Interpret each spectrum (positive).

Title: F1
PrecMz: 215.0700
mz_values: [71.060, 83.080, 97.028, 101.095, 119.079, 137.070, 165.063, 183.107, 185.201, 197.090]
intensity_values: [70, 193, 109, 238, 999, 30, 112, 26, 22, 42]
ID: Not annotated. RT 148 s.

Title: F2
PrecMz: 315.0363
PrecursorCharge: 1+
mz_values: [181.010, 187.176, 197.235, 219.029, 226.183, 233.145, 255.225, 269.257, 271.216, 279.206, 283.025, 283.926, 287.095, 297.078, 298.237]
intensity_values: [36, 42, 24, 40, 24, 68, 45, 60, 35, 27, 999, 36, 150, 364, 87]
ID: No confident match or formula. RT 163 s.

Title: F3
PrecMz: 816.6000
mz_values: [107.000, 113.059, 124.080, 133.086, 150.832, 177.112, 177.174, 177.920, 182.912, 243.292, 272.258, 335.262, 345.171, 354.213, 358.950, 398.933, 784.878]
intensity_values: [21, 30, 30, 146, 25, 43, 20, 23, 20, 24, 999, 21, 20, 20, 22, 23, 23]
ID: Unknown. RT 337 s.

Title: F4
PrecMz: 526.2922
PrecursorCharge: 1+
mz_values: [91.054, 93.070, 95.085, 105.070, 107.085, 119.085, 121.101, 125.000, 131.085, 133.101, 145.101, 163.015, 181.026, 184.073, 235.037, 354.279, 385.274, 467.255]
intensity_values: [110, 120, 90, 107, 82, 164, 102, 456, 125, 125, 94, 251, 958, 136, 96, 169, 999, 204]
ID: Ion formula C27H45NO7P+; adduct and structure open. Confidence 1.00. RT 404 s.
Assigned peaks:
467.255 = C25H40O6P+ (loss of C2H5NO)
385.274 = C25H37O3+
354.279 = C24H36NO+
235.037 = C8H12O6P+
184.073 = C5H15NO4P+
181.026 = C5H10O5P+
163.015 = C5H8O4P+
145.101 = C11H13+
133.101 = C10H13+
131.085 = C10H11+
125.000 = C2H6O4P+
121.101 = C9H13+
119.085 = C9H11+
107.085 = C8H11+
105.070 = C8H9+
95.085 = C7H11+
93.070 = C7H9+
91.054 = C7H7+

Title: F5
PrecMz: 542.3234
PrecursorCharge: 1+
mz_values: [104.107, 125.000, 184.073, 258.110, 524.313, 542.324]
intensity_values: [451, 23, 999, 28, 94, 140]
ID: [M+H]+ of LPC 20:5, C28H48NO7P (rule-based lipid annotation). RT 359 s.
Assigned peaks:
542.324 = precursor
524.313 = C28H47NO6P+ (loss of H2O)
184.073 = C5H15NO4P+
104.107 = C5H14NO+

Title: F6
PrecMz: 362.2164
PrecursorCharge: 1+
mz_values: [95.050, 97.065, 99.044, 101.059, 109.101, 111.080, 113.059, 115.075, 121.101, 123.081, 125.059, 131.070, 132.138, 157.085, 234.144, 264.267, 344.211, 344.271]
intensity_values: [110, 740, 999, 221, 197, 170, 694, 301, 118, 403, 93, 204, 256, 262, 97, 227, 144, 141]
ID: Ion formula C17H32NO7+; adduct and structure open. Confidence 0.97. RT 393 s.
Assigned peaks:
157.085 = C8H13O3+
131.070 = C6H11O3+
125.059 = C7H9O2+
123.081 = C8H11O+
121.101 = C9H13+
115.075 = C6H11O2+
113.059 = C6H9O2+
111.080 = C7H11O+
109.101 = C8H13+
101.059 = C5H9O2+
99.044 = C5H7O2+
97.065 = C6H9O+
95.050 = C6H7O+

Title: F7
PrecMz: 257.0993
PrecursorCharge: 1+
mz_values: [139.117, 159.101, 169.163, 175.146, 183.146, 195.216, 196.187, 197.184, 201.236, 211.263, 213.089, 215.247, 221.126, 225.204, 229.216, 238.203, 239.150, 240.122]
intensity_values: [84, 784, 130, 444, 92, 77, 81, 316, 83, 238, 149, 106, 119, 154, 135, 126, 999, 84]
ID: Not annotated. RT 166 s.

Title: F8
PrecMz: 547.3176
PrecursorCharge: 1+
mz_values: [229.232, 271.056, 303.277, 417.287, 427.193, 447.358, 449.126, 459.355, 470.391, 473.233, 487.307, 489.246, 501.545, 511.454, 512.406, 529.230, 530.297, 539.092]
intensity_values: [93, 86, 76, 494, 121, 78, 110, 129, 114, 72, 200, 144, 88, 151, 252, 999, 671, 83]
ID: Unassigned. RT 118 s.

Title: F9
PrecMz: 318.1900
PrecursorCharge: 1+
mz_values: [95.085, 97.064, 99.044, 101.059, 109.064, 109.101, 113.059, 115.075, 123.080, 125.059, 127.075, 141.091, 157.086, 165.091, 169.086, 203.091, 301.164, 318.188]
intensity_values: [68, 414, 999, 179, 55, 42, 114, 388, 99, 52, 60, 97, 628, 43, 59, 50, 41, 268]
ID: Ion formula C15H28NO6+; adduct and structure open. Confidence 0.99. RT 377 s.
Assigned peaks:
318.188 = precursor
301.164 = C15H25O6+ (loss of NH3)
203.091 = C9H15O5+
169.086 = C9H13O3+
165.091 = C10H13O2+
157.086 = C8H13O3+
141.091 = C8H13O2+
127.075 = C7H11O2+
125.059 = C7H9O2+
123.080 = C8H11O+
115.075 = C6H11O2+
113.059 = C6H9O2+
109.101 = C8H13+
109.064 = C7H9O+
101.059 = C5H9O2+
99.044 = C5H7O2+
97.064 = C6H9O+
95.085 = C7H11+

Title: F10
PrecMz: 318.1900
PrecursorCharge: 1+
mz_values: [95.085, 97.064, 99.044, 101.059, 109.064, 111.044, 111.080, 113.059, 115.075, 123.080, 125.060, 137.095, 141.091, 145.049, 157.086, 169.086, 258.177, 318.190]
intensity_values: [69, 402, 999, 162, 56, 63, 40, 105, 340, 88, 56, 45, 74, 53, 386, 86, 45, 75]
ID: Ion C15H28NO6+, likely [M+NH4]+ of C15H24O6; structure open. Confidence 0.93. RT 214 s.
Assigned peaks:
318.190 = precursor
169.086 = C9H13O3+
157.086 = C8H13O3+
145.049 = C6H9O4+
141.091 = C8H13O2+
137.095 = C9H13O+
125.060 = C7H9O2+
123.080 = C8H11O+
115.075 = C6H11O2+
113.059 = C6H9O2+
111.080 = C7H11O+
111.044 = C6H7O2+
109.064 = C7H9O+
101.059 = C5H9O2+
99.044 = C5H7O2+
97.064 = C6H9O+
95.085 = C7H11+

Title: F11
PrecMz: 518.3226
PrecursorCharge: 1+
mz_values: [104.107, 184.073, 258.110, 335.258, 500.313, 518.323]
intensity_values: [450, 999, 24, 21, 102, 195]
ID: Fragments are those of a lysophosphatidylcholine. Mass fits LPC 18:3, C26H48NO7P, as [M+H]+. RT 378 s.
Assigned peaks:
518.323 = precursor
500.313 = C26H47NO6P+ (loss of H2O)
184.073 = C5H15NO4P+
104.107 = C5H14NO+

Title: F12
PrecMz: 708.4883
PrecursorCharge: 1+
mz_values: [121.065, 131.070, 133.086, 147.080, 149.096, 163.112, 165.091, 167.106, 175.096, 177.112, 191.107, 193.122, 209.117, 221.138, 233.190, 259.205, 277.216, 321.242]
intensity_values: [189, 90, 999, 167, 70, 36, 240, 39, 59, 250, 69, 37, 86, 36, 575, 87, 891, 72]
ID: Ion C36H70NO12+, likely [M+NH4]+ of C36H66O12; structure open. Confidence 0.90. RT 338 s.
Ranked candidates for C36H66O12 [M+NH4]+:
Octoxynol-11, CC(C)(C)CC(C)(C)c1ccc(OCCOCCOCCOCCOCCOCCOCCOCCOCCOCCOCCO)cc1 (44%)
CCCCCCCCc1ccc(OCCOCCOCCOCCOCCOCCOCCOCCOCCOCCOCCO)cc1 (20%)
something else (36%)
Assigned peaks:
321.242 = C20H33O3+
277.216 = C18H29O2+
259.205 = C18H27O+
233.190 = C16H25O+
209.117 = C12H17O3+
191.107 = C12H15O2+
177.112 = C8H17O4+
175.096 = C8H15O4+
165.091 = C10H13O2+
149.096 = C10H13O+
147.080 = C10H11O+
133.086 = C6H13O3+
131.070 = C6H11O3+
121.065 = C8H9O+

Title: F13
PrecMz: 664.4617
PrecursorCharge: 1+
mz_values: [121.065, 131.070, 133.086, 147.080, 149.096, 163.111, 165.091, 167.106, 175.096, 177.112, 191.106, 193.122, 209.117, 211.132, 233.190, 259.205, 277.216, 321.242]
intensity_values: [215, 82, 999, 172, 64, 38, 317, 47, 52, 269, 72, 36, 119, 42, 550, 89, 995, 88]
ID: Ion C34H66NO11+, likely [M+NH4]+ of C34H62O11; structure open. Confidence 0.97. RT 350 s.
Ranked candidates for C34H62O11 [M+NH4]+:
Oxtoxynol-10, CC(C)(C)CC(C)(C)c1ccc(OCCOCCOCCOCCOCCOCCOCCOCCOCCOCCO)cc1 (47%)
CCCCCCCCc1ccc(OCCOCCOCCOCCOCCOCCOCCOCCOCCOCCO)cc1 (9%)
CCCCCC(C)(C)c1ccc(OCCOCCOCCOCCOCCOCCOCCOCCOCCOCCO)cc1 (3%)
something else (41%)
Assigned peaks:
321.242 = C20H33O3+
277.216 = C18H29O2+
259.205 = C18H27O+
233.190 = C16H25O+
211.132 = C12H19O3+
209.117 = C12H17O3+
191.106 = C12H15O2+
177.112 = C8H17O4+
175.096 = C8H15O4+
167.106 = C10H15O2+
165.091 = C10H13O2+
149.096 = C10H13O+
147.080 = C10H11O+
133.086 = C6H13O3+
131.070 = C6H11O3+
121.065 = C8H9O+

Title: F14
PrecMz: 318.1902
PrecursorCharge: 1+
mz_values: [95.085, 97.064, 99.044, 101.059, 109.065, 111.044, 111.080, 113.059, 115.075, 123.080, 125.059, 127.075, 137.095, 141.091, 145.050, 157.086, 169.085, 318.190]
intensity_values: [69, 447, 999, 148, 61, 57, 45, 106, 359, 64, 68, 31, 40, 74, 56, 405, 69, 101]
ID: Ion formula C15H28NO6+; adduct and structure open. Confidence 0.99. RT 123 s.
Assigned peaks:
318.190 = precursor
169.085 = C9H13O3+
157.086 = C8H13O3+
145.050 = C6H9O4+
141.091 = C8H13O2+
125.059 = C7H9O2+
123.080 = C8H11O+
115.075 = C6H11O2+
113.059 = C6H9O2+
111.080 = C7H11O+
111.044 = C6H7O2+
109.065 = C7H9O+
101.059 = C5H9O2+
99.044 = C5H7O2+
97.064 = C6H9O+
95.085 = C7H11+

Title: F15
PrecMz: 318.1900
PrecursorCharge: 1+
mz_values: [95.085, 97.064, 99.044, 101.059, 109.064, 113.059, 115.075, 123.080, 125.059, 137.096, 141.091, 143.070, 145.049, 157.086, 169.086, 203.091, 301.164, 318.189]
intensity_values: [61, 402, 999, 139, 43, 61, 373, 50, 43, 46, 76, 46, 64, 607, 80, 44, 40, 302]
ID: Ion formula C15H28NO6+; adduct and structure open. Confidence 0.99. RT 172 s.
Assigned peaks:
318.189 = precursor
203.091 = C9H15O5+
169.086 = C9H13O3+
157.086 = C8H13O3+
145.049 = C6H9O4+
143.070 = C7H11O3+
141.091 = C8H13O2+
137.096 = C9H13O+
125.059 = C7H9O2+
123.080 = C8H11O+
115.075 = C6H11O2+
113.059 = C6H9O2+
109.064 = C7H9O+
101.059 = C5H9O2+
99.044 = C5H7O2+
97.064 = C6H9O+
95.085 = C7H11+

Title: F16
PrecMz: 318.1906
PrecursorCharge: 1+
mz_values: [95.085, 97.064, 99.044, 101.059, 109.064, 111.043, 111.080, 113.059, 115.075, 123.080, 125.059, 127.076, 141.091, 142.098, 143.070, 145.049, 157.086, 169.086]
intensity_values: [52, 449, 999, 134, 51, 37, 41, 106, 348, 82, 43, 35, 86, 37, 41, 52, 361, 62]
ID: Ion C15H28NO6+, likely [M+NH4]+ of C15H24O6; structure open. Confidence 0.93. RT 251 s.
Assigned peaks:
169.086 = C9H13O3+
157.086 = C8H13O3+
145.049 = C6H9O4+
143.070 = C7H11O3+
141.091 = C8H13O2+
125.059 = C7H9O2+
123.080 = C8H11O+
115.075 = C6H11O2+
113.059 = C6H9O2+
111.080 = C7H11O+
109.064 = C7H9O+
101.059 = C5H9O2+
99.044 = C5H7O2+
97.064 = C6H9O+
95.085 = C7H11+

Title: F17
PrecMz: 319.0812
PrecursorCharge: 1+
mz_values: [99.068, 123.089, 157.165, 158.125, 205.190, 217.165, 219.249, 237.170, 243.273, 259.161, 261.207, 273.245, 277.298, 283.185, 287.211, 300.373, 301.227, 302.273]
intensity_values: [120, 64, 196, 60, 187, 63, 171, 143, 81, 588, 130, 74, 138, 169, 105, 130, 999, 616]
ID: Unassigned. RT 154 s.

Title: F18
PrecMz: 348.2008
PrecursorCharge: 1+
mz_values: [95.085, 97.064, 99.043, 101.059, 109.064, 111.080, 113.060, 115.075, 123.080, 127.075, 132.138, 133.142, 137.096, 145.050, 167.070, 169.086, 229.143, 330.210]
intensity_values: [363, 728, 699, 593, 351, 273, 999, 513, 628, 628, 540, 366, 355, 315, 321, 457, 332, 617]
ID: Ion formula C16H30NO7+; adduct and structure open. Confidence 0.91. RT 198 s.
Assigned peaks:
229.143 = C12H21O4+
169.086 = C9H13O3+
167.070 = C9H11O3+
137.096 = C9H13O+
127.075 = C7H11O2+
123.080 = C8H11O+
115.075 = C6H11O2+
113.060 = C6H9O2+
111.080 = C7H11O+
109.064 = C7H9O+
101.059 = C5H9O2+
99.043 = C5H7O2+
97.064 = C6H9O+
95.085 = C7H11+

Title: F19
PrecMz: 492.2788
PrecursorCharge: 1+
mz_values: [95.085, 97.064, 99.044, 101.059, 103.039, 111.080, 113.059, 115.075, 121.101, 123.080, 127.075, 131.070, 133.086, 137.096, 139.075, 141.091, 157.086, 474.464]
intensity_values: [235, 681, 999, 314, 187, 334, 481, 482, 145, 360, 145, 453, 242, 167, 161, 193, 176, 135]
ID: Ion formula C23H42NO10+; adduct and structure open. Confidence 0.95. RT 303 s.
Assigned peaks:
157.086 = C8H13O3+
141.091 = C8H13O2+
139.075 = C8H11O2+
137.096 = C9H13O+
133.086 = C6H13O3+
131.070 = C6H11O3+
127.075 = C7H11O2+
123.080 = C8H11O+
121.101 = C9H13+
115.075 = C6H11O2+
113.059 = C6H9O2+
111.080 = C7H11O+
103.039 = C4H7O3+
101.059 = C5H9O2+
99.044 = C5H7O2+
97.064 = C6H9O+
95.085 = C7H11+

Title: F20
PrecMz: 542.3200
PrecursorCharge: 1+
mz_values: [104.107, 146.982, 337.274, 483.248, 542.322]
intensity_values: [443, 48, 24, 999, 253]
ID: Ion C26H50NNaO7P+, likely [M+Na]+ of C26H50NO7P; structure open. Confidence 0.99. RT 408 s.
Assigned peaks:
542.322 = precursor
483.248 = C23H41NaO7P+ (loss of C3H9N)
146.982 = C2H5NaO4P+
104.107 = C5H14NO+

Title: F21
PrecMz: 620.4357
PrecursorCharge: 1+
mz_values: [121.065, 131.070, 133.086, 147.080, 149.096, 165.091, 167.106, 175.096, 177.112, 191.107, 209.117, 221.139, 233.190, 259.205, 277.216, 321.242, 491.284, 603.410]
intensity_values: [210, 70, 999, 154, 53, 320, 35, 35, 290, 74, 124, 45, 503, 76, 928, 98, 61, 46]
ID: Ion C32H62NO10+, likely [M+NH4]+ of C32H58O10; structure open. Confidence 1.00. RT 355 s.
Ranked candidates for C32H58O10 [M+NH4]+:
Igepal CA, CC(C)(C)CC(C)(C)c1ccc(OCCOCCOCCOCCOCCOCCOCCOCCOCCO)cc1 (44%)
CCCCCCCCc1ccc(OCCOCCOCCOCCOCCOCCOCCOCCOCCO)cc1 (14%)
something else (42%)
Assigned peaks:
603.410 = C32H59O10+ (loss of NH3)
491.284 = C24H43O10+
321.242 = C20H33O3+
277.216 = C18H29O2+
259.205 = C18H27O+
233.190 = C16H25O+
221.139 = C10H21O5+
209.117 = C12H17O3+
191.107 = C12H15O2+
177.112 = C8H17O4+
165.091 = C10H13O2+
149.096 = C10H13O+
147.080 = C10H11O+
133.086 = C6H13O3+
131.070 = C6H11O3+
121.065 = C8H9O+

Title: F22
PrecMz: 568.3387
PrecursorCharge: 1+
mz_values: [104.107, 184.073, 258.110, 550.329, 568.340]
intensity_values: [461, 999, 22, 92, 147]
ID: Level 3: LPC 22:6 | C30H50NO7P | [M+H]+. RT 400 s.
Assigned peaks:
568.340 = precursor
550.329 = C30H49NO6P+ (loss of H2O)
184.073 = C5H15NO4P+
104.107 = C5H14NO+

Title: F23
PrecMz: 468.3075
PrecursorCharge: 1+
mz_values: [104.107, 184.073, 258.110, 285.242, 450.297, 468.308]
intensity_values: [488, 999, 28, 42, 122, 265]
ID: Lipid: LPC 14:0 (C22H46NO7P, [M+H]+). RT 381 s.
Assigned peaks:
468.308 = precursor
450.297 = C22H45NO6P+ (loss of H2O)
285.242 = C17H33O3+
184.073 = C5H15NO4P+
104.107 = C5H14NO+

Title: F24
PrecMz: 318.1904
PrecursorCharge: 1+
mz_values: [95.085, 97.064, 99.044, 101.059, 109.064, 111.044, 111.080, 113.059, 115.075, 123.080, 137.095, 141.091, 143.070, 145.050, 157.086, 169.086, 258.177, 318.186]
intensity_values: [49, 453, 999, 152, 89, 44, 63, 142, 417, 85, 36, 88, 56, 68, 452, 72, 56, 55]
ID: Ion C15H28NO6+, likely [M+NH4]+ of C15H24O6; structure open. Confidence 0.92. RT 194 s.
Assigned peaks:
169.086 = C9H13O3+
157.086 = C8H13O3+
145.050 = C6H9O4+
143.070 = C7H11O3+
141.091 = C8H13O2+
123.080 = C8H11O+
115.075 = C6H11O2+
113.059 = C6H9O2+
111.080 = C7H11O+
111.044 = C6H7O2+
109.064 = C7H9O+
101.059 = C5H9O2+
99.044 = C5H7O2+
97.064 = C6H9O+
95.085 = C7H11+

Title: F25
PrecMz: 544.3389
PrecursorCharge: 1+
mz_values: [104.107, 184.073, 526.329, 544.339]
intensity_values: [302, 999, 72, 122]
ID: lysophosphatidylcholine; LPC 20:4; C28H50NO7P; [M+H]+. Double-bond position and branching are not determined. RT 401 s.
Assigned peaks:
544.339 = precursor
526.329 = C28H49NO6P+ (loss of H2O)
184.073 = C5H15NO4P+
104.107 = C5H14NO+

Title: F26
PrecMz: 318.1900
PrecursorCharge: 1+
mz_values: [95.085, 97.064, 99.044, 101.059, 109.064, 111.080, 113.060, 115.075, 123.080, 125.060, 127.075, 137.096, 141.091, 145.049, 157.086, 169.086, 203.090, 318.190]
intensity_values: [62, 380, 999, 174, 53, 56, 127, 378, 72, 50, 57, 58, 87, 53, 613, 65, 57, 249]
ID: Ion formula C15H28NO6+; adduct and structure open. Confidence 0.99. RT 314 s.
Assigned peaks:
318.190 = precursor
203.090 = C9H15O5+
169.086 = C9H13O3+
157.086 = C8H13O3+
145.049 = C6H9O4+
141.091 = C8H13O2+
137.096 = C9H13O+
127.075 = C7H11O2+
125.060 = C7H9O2+
123.080 = C8H11O+
115.075 = C6H11O2+
113.060 = C6H9O2+
111.080 = C7H11O+
109.064 = C7H9O+
101.059 = C5H9O2+
99.044 = C5H7O2+
97.064 = C6H9O+
95.085 = C7H11+

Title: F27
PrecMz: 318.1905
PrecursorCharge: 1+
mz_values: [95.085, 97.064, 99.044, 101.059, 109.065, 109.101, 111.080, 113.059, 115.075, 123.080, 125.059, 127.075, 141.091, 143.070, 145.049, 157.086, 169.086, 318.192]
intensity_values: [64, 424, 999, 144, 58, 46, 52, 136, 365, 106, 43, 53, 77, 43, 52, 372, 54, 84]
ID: Ion formula C15H28NO6+; adduct and structure open. Confidence 0.98. RT 323 s.
Assigned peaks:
318.192 = precursor
169.086 = C9H13O3+
157.086 = C8H13O3+
145.049 = C6H9O4+
143.070 = C7H11O3+
141.091 = C8H13O2+
127.075 = C7H11O2+
125.059 = C7H9O2+
123.080 = C8H11O+
115.075 = C6H11O2+
113.059 = C6H9O2+
111.080 = C7H11O+
109.101 = C8H13+
109.065 = C7H9O+
101.059 = C5H9O2+
99.044 = C5H7O2+
97.064 = C6H9O+
95.085 = C7H11+

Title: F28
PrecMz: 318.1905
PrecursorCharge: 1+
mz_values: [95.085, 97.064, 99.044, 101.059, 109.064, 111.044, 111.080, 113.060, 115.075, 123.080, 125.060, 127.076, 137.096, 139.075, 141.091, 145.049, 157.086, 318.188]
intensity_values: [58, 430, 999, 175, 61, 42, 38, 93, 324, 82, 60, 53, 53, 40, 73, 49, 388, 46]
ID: Ion formula C15H28NO6+; adduct and structure open. Confidence 0.99. RT 182 s.
Assigned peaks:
318.188 = precursor
157.086 = C8H13O3+
145.049 = C6H9O4+
141.091 = C8H13O2+
139.075 = C8H11O2+
137.096 = C9H13O+
127.076 = C7H11O2+
125.060 = C7H9O2+
123.080 = C8H11O+
115.075 = C6H11O2+
113.060 = C6H9O2+
111.044 = C6H7O2+
109.064 = C7H9O+
101.059 = C5H9O2+
99.044 = C5H7O2+
97.064 = C6H9O+
95.085 = C7H11+

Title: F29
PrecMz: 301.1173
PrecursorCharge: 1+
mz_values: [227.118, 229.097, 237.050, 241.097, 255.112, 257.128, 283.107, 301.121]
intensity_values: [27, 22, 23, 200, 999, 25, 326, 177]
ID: Ion C16H17N2O4+, likely [M+H]+ of C16H16N2O4; structure open. Confidence 0.86. RT 142 s.
Ranked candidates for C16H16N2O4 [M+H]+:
C=CC1=C(C)C(=CC2=C(C)C(=CCC(=O)O)C(=O)N2)NC1=O (in silico) (5%)
C=CC1=C(C)C(=O)NC1=CC1=C(C)C(=CCC(=O)O)C(=O)N1 (in silico) (5%)
something else (90%)
Assigned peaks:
301.121 = precursor
283.107 = C16H15N2O3+ (loss of H2O)
255.112 = C15H15N2O2+ (loss of CH2O2)
241.097 = C14H13N2O2+ (loss of C2H4O2)

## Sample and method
Organism or sample type: Homo sapiens
Acquired on: LTQ Velos ETD
Clinical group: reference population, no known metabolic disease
Material: blood plasma
Method: LC-MS/MS lipidomics positive mode
Dataset: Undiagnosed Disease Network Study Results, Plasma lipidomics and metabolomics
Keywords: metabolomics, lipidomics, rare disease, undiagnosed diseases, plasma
